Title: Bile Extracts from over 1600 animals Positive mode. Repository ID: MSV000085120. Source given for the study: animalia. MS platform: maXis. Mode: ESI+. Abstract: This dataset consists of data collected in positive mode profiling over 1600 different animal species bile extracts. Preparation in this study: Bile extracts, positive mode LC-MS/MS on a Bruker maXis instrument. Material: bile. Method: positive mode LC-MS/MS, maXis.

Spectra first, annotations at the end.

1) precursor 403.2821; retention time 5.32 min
[367.258, 41] [353.247, 58](C24H33O2+ loss of CH6O2) [336.236, 22] [335.234, 100](C24H31O+ loss of CH8O3) [317.225, 61](C24H29+ loss of CH10O4) [253.156, 51] [241.157, 23](C17H21O+ loss of C8H18O3) [235.147, 61] [227.142, 59](C16H19O+ loss of C9H20O3) [225.164, 42](C17H21+ loss of C8H18O4) [223.147, 25] [211.146, 29](C16H19+ loss of C9H20O4) [209.130, 49] [199.149, 52](C15H19+) [197.132, 40](C15H17+) [185.133, 40](C14H17+) [183.117, 41](C14H15+) [169.101, 25](C13H13+) [159.118, 22](C12H15+) [157.102, 38](C12H13+) [145.103, 35](C11H13+) [143.086, 32](C11H11+)
2) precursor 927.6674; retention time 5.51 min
[464.335, 9] [447.327, 6] [446.322, 22] [430.321, 5] [429.318, 28] [428.314, 100](C27H42NO3+) [339.268, 11] [321.257, 4]
3) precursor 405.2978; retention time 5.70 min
[370.278, 19] [369.277, 100](C25H37O2+ loss of 2 H2O) [337.254, 18](C24H33O+ loss of CH8O3) [319.237, 16] [254.201, 15] [239.178, 15] [227.178, 33](C17H23+ loss of C8H18O4) [227.136, 23] [214.170, 19] [213.165, 57](C16H21+ loss of C9H20O4) [211.150, 15](C16H19+ loss of C9H22O4) [209.132, 20](C16H17+ loss of C9H24O4) [199.149, 39](C15H19+) [185.131, 21](C14H17+) [175.149, 14](C13H19+) [161.132, 14](C12H17+) [159.118, 22](C12H15+) [147.118, 24](C11H15+) [145.103, 22](C11H13+) [133.102, 23](C10H13+) [107.084, 14](C8H11+) [105.069, 14](C8H9+)
4) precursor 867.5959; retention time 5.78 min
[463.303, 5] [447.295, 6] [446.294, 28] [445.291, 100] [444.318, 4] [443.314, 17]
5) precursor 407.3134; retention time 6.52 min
[371.294, 100](C25H39O2+ loss of 2 H2O) [339.270, 27](C24H35O+ loss of CH8O3) [321.260, 27](C24H33+ loss of CH10O4) [261.185, 29](C17H25O2+ loss of C8H18O2) [243.213, 46](C18H27+ loss of C7H16O4) [229.192, 41] [215.180, 65](C16H23+ loss of C9H20O4) [213.164, 27] [211.147, 46](C16H19+ loss of C9H24O4) [209.152, 36](C13H21O2+ loss of C12H22O2) [203.145, 26](C14H19O+) [201.164, 49](C15H21+) [189.163, 39](C14H21+) [187.148, 38](C14H19+) [161.133, 59](C12H17+) [159.118, 27](C12H15+) [149.136, 38] [147.117, 66](C11H15+) [135.119, 46](C10H15+) [133.103, 43](C10H13+) [121.103, 27](C9H13+) [107.086, 31](C8H11+)
6) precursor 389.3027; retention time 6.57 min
[371.295, 100](C25H39O2+ loss of H2O) [261.184, 40](C17H25O2+ loss of C8H16O) [243.210, 31](C18H27+ loss of C7H14O3) [243.174, 39](C17H23O+ loss of C8H18O2) [235.166, 35] [229.159, 33](C16H21O+ loss of C9H20O2) [215.180, 93](C16H23+ loss of C9H18O3) [213.165, 45](C16H21+ loss of C9H20O3) [211.149, 41](C16H19+ loss of C9H22O3) [201.163, 65](C15H21+ loss of C10H20O3) [187.149, 56](C14H19+) [185.132, 36](C14H17+) [175.145, 42] [173.131, 30](C13H17+) [161.129, 49] [149.134, 48](C11H17+) [147.118, 74](C11H15+) [135.119, 77] [133.101, 69](C10H13+) [119.086, 37](C9H11+) [109.103, 35](C8H13+) [107.086, 49](C8H11+)
7) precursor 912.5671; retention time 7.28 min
[912.569, 100](precursor) [896.561, 15] [895.567, 26] [894.535, 44] [877.552, 14] [876.522, 24] [859.533, 16] [858.528, 26] [787.528, 12] [752.526, 10] [522.295, 27] [505.266, 24] [504.276, 67] [486.270, 48] [414.261, 12] [413.271, 12] [395.248, 14](C19H39O6S+) [333.235, 14] [325.212, 17](C20H30NaO2+) [283.020, 19] [184.076, 11] [135.008, 9]
8) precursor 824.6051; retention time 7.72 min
[416.308, 5] [415.302, 28] [414.299, 100](C26H40NO3+) [357.277, 9](C24H37O2+) [339.267, 15](C24H35O+) [321.255, 6](C24H33+) [184.073, 13]

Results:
1 (403.2821): Level 3: related to the [M+H-H2O]+ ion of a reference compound, CC(C=CC(=O)O)C1CCC2C3C(O)C(O)C4CC(O)CCC4(C)C3CCC12C, with +CH2 (+14.0157 Da). (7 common, 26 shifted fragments) That gives C25H39O4+. The link is tentative.
2 (927.6674): Composition C54H91N2O10+; not identified further. Class: Steroids and steroid derivatives.
Ranked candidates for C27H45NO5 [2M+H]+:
  COC(=O)CNC(=O)CCC(C)C1CCC2C3C(O)CC4CC(O)CCC4(C)C3CCC12C: 13%
  Sarcoursodeoxycholic acid, CC(CCC(=O)N(C)CC(=O)O)C1CCC2C3C(O)CC4CC(O)CCC4(C)C3CCC12C: 10%
  Ala-HDCA, CC(NC(=O)CCC(C)C1CCC2C3CC(O)C4CC(O)CCC4(C)C3CCC12C)C(=O)O (in silico): 7%
  Alanine conjugated chenodeoxycholic acid, CC(NC(=O)CCC(C)C1CCC2C3C(O)CC4CC(O)CCC4(C)C3CCC12C)C(=O)O: 5%
  other: 65%
3 (405.2978): Composition C25H41O4+; not identified further.
4 (867.5959): Composition C50H84NaO10+; not identified further. Class: Steroids and steroid derivatives.
5 (407.3134): Level 3: C25H42O4 | [M+H]+ | Methyl Deoxycholate or isomer | COC(=O)CCC(C)C1CCC2C3CCC4CC(O)CCC4(C)C3CC(O)C12C. Class: Lipids and lipid-like molecules > Steroids and steroid derivatives.
6 (389.3027): Composition C25H41O3+; not identified further. Class: Steroids and steroid derivatives.
Ranked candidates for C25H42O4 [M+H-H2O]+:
  Methyl Deoxycholate, COC(=O)CCC(C)C1CCC2C3CCC4CC(O)CCC4(C)C3CC(O)C12C: 23%
  COC1CCC2(C)C(CCC3C2CC(O)C2(C)C(C(C)CCC(=O)O)CCC32)C1: 3%
  other: 74%
7 (912.5671): Composition C50H83NNaO10S+; not identified further. Another ion of the same compound would help confirm this.
8 (824.6051): Composition C50H82NO8+; not identified further. Class: Steroids and steroid derivatives.
